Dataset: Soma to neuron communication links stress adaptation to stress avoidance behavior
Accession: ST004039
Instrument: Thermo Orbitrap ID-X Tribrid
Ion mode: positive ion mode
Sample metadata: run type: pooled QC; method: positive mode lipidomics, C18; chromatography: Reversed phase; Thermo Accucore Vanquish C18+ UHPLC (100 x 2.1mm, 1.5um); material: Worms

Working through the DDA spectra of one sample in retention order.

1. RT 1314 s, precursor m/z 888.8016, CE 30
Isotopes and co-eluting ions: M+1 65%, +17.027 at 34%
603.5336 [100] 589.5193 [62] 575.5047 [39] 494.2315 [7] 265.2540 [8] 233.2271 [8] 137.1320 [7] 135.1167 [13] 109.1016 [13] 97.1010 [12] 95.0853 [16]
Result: Main product ions: 603.5336 C39H71O4+, 589.5193 C38H69O4+. triacylglycerol; TG 53:3; C56H102O6; [M+NH4]+. Only the total of carbons and double bonds is known.

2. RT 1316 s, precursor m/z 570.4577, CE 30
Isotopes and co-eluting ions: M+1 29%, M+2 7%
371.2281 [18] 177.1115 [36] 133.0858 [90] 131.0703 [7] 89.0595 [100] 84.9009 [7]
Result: Main product ions: 133.0858 C6H13O3+, 89.0595 C4H9O2+. Ion C29H64NO9+, likely [M+NH4]+ of C29H60O9; structure open. Likely class: Organooxygen compounds. (p = 0.95).
Possible structures for C29H60O9 [M+NH4]+ (probability): CCCCCCCCCCCC(C)OCCOCCOCCOCCOCCOCCOCCOCCO (0.26); CCCCCCCCCCCCCOCCOCCOCCOCCOCCOCCOCCOCCO (0.14); CCCCCCCCCCC(CC)OCCOCCOCCOCCOCCOCCOCCOCCO (in silico) (0.04); CCCCCCC(CCCCCC)OCCOCCOCCOCCOCCOCCOCCOCCO (in silico) (0.03); none of these (0.53)

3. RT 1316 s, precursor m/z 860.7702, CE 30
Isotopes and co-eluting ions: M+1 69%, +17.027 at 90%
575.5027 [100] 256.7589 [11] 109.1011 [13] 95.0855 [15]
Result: Main product ions: 575.5027 C37H67O4+, 109.1011 C8H13+, 95.0855 C7H11+. Ion C54H102NO6+, likely [M+NH4]+ of C54H98O6; structure open. Likely class: Glycerolipids. (p = 0.93)

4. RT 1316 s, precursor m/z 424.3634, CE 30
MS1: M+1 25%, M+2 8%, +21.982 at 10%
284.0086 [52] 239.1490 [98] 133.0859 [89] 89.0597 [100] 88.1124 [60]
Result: Ion formula C22H50NO6+; adduct and structure open. Likely class: Organooxygen compounds. (p = 0.92)

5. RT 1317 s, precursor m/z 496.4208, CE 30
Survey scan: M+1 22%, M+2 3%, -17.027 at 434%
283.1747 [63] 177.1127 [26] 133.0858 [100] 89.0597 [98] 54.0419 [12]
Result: Ion C26H58NO7+, likely [M+NH4]+ of C26H54O7; structure open. (p = 0.91).
Possible structures for C26H54O7 [M+NH4]+ (probability): 3,6,9,12,15,18-Hexaoxadotriacontan-1-ol, CCCCCCCCCCCCCCOCCOCCOCCOCCOCCOCCO (0.30); CCCCCCCCCCCCC(C)OCCOCCOCCOCCOCCOCCO (in silico) (0.07); none of these (0.63)

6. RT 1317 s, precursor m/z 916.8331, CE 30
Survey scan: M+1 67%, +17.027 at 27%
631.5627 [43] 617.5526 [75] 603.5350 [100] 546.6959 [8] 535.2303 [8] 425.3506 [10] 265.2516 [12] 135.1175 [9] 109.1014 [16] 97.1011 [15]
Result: Peaks explained: 603.5350 C39H71O4+, 265.2516 C18H33O+, 109.1014 C8H13+, 97.1011 C7H13+. triacylglycerol; TG 55:3; C58H106O6; [M+NH4]+.

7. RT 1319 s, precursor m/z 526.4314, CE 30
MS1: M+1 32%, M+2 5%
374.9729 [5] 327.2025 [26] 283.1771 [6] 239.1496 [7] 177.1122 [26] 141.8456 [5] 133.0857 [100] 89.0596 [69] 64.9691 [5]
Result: Ion C27H60NO8+, likely [M+NH4]+ of C27H56O8; structure open. Likely class: Organooxygen compounds. (p = 0.98).
Possible structures for C27H56O8 [M+NH4]+ (probability): CCCCCCCCCCCCCOCCOCCOCCOCCOCCOCCOCCO (0.19); CCCCCCCCCCCC(C)OCCOCCOCCOCCOCCOCCOCCO (in silico) (0.10); none of these (0.71)

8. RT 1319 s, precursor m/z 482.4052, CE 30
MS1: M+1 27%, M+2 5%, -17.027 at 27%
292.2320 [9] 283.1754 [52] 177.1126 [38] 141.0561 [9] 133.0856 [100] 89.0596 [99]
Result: Ion C25H56NO7+, likely [M+NH4]+ of C25H52O7; structure open. Likely class: Organooxygen compounds. (p = 0.93).
Possible structures for C25H52O7 [M+NH4]+ (probability): CCCCCCCCCCCCCOCCOCCOCCOCCOCCOCCO (0.28); CCCCCCCCCCCC(C)OCCOCCOCCOCCOCCOCCO (in silico) (0.06); none of these (0.66)

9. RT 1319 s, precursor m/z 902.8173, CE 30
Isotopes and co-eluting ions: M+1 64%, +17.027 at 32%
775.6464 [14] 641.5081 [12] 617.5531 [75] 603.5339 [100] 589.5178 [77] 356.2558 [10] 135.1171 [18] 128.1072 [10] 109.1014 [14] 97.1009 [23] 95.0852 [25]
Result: Assigned ions: 603.5339 C39H71O4+, 589.5178 C38H69O4+, 97.1009 C7H13+, 95.0852 C7H11+. [M+NH4]+ of TG 54:3, C57H104O6 (rule-based lipid annotation). Sum composition; the individual chains are not resolved.

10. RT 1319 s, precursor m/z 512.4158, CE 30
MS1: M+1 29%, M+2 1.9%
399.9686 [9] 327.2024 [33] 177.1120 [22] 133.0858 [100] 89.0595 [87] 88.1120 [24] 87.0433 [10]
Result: Assigned ions: 177.1120 C8H17O4+, 133.0858 C6H13O3+, 89.0595 C4H9O2+. Ion formula C26H58NO8+; adduct and structure open. Likely class: Organooxygen compounds. (p = 0.99)

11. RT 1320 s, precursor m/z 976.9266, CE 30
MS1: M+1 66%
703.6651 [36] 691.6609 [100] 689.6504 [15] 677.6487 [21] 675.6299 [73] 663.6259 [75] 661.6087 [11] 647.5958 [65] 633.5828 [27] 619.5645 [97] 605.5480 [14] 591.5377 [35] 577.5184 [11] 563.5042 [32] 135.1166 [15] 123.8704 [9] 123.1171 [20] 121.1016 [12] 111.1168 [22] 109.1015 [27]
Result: triacylglycerol; TG 59:1; C62H118O6; [M+NH4]+.

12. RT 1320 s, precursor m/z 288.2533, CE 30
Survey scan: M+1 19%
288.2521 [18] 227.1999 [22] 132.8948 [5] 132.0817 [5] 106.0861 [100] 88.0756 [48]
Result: Peaks explained: 227.1999 C14H27O2+, 106.0861 C4H12NO2+, 88.0756 C4H10NO+. Lauryl diethanolamide, CCCCCCCCCCCC(=O)N(CCO)CCO or a close isomer (C16H33NO3, [M+H]+). Likely class: Fatty Acyls. (p = 0.99).
Possible structures for C16H33NO3 [M+H]+ (probability): Lauryl diethanolamide, CCCCCCCCCCCC(=O)N(CCO)CCO (0.16); none of these (0.84)

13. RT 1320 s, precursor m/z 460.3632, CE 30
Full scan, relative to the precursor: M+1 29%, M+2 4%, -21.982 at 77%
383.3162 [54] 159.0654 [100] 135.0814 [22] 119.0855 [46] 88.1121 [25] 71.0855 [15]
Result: Peaks explained: 159.0654 C7H11O4+, 119.0855 C9H11+, 71.0855 C5H11+. Ion formula C25H50NO6+; adduct and structure open. Likely class: Glycerolipids. (p = 0.99)

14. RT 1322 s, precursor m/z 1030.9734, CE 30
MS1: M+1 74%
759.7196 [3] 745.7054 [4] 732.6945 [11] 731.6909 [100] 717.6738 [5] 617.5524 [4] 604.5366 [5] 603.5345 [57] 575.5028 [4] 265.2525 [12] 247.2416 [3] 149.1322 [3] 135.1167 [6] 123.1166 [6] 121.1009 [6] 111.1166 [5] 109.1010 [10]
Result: Assigned ions: 731.6909 C48H91O4+, 603.5345 C39H71O4+, 265.2525 C18H33O+, 109.1010 C8H13+. Tentative composition C66H128NO6+.

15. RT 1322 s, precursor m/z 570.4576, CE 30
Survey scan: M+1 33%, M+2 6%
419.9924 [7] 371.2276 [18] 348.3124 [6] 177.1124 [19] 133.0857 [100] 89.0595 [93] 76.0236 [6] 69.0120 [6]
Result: Peaks explained: 177.1124 C8H17O4+, 133.0857 C6H13O3+, 89.0595 C4H9O2+. Ion C29H64NO9+, likely [M+NH4]+ of C29H60O9; structure open. Likely class: Organooxygen compounds. (p = 0.95).
Possible structures for C29H60O9 [M+NH4]+ (probability): CCCCCCCCCCCC(C)OCCOCCOCCOCCOCCOCCOCCOCCO (0.26); CCCCCCCCCCCCCOCCOCCOCCOCCOCCOCCOCCOCCO (0.14); CCCCCCCCCCC(CC)OCCOCCOCCOCCOCCOCCOCCOCCO (in silico) (0.04); CCCCCCC(CCCCCC)OCCOCCOCCOCCOCCOCCOCCOCCO (in silico) (0.03); none of these (0.53)

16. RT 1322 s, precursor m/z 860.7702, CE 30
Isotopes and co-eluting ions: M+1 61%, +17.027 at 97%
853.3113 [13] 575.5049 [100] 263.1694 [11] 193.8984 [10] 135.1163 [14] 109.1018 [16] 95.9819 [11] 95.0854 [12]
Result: Main product ions: 135.1163 C10H15+, 109.1018 C8H13+. Lipid: TG 51:3 (C54H98O6, [M+NH4]+).

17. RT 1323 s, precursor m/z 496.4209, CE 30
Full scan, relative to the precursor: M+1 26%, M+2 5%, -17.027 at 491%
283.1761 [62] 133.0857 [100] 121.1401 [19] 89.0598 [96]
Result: Ion C26H58NO7+, likely [M+NH4]+ of C26H54O7; structure open. Likely class: Organooxygen compounds. (p = 0.90).
Possible structures for C26H54O7 [M+NH4]+ (probability): 3,6,9,12,15,18-Hexaoxadotriacontan-1-ol, CCCCCCCCCCCCCCOCCOCCOCCOCCOCCOCCO (0.30); CCCCCCCCCCCCC(C)OCCOCCOCCOCCOCCOCCO (in silico) (0.07); none of these (0.63)

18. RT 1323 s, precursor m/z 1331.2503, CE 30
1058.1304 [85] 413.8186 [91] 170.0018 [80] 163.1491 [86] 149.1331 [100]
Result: Unknown.
